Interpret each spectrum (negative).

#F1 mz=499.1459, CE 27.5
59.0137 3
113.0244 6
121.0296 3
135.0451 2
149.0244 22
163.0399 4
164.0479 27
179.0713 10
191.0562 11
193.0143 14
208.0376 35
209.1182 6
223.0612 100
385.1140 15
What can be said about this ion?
C22H27O13-; most likely C22H28O13 as [M-H]-. No structure assigned. (p = 0.86).
Fragment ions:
m/z 113.0244 C5H5O3-
m/z 149.0244 C8H5O3-
m/z 163.0399 C9H7O3-
m/z 164.0479 C9H8O3-•
m/z 179.0713 C10H11O3-
m/z 191.0562 C7H11O6-
m/z 193.0143 C9H5O5-
m/z 208.0376 C10H8O5-•
m/z 209.1182 C12H17O3-
m/z 223.0612 C11H11O5-
m/z 385.1140 C17H21O10-

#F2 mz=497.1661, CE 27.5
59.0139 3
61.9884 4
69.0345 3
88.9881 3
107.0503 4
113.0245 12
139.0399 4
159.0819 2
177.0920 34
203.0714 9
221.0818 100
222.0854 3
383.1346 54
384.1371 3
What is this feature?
C23H29O12-; most likely C23H30O12 as [M-H]-. No structure assigned. (p = 0.77).
Fragment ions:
m/z 107.0503 C7H7O-
m/z 113.0245 C5H5O3-
m/z 177.0920 C11H13O2-
m/z 203.0714 C12H11O3-
m/z 221.0818 C12H13O4-
m/z 383.1346 C18H23O9-

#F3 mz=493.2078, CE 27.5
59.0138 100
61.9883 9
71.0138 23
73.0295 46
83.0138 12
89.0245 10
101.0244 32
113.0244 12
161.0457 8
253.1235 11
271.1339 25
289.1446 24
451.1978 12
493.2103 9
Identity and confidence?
C25H33O10-; most likely C25H34O10 as [M-H]-. No structure assigned. (p = 0.93).
Fragment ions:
m/z 59.0138 C2H3O2-
m/z 71.0138 C3H3O2-
m/z 73.0295 C3H5O2-
m/z 83.0138 C4H3O2-
m/z 89.0245 C3H5O3-
m/z 101.0244 C4H5O3-
m/z 113.0244 C5H5O3-
m/z 161.0457 C6H9O5-
m/z 253.1235 C17H17O2-
m/z 271.1339 C17H19O3-
m/z 289.1446 C17H21O4-
m/z 451.1978 C23H31O9- loss of C2H2O
m/z 493.2103 C25H33O10- precursor

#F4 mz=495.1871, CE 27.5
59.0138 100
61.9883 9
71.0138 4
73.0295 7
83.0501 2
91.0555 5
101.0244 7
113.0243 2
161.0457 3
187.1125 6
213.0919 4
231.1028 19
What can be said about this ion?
Tentative composition C24H31O11-. (p = 0.73).
Fragment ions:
m/z 59.0138 C2H3O2-
m/z 71.0138 C3H3O2-
m/z 73.0295 C3H5O2-
m/z 91.0555 C7H7-
m/z 101.0244 C4H5O3-
m/z 187.1125 C13H15O-
m/z 231.1028 C14H15O3-

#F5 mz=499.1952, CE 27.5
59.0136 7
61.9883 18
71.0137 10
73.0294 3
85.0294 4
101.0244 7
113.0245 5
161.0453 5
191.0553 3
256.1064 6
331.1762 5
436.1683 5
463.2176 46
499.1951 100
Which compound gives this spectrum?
Ion formula C21H36ClO11-; adduct and structure open. (p = 0.96).
Fragment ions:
m/z 59.0136 C2H3O2-
m/z 71.0137 C3H3O2-
m/z 73.0294 C3H5O2-
m/z 85.0294 C4H5O2-
m/z 101.0244 C4H5O3-
m/z 113.0245 C5H5O3-
m/z 161.0453 C6H9O5-
m/z 191.0553 C7H11O6-
m/z 331.1762 C16H27O7-
m/z 463.2176 C21H35O11- loss of HCl
m/z 499.1951 C21H36ClO11- precursor

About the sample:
Study organism: Stemona japonica
Mass spectrometer: Q Exactive
Project: Reference metabolome of Stemona japonica, several tissues, redundant spectra removed
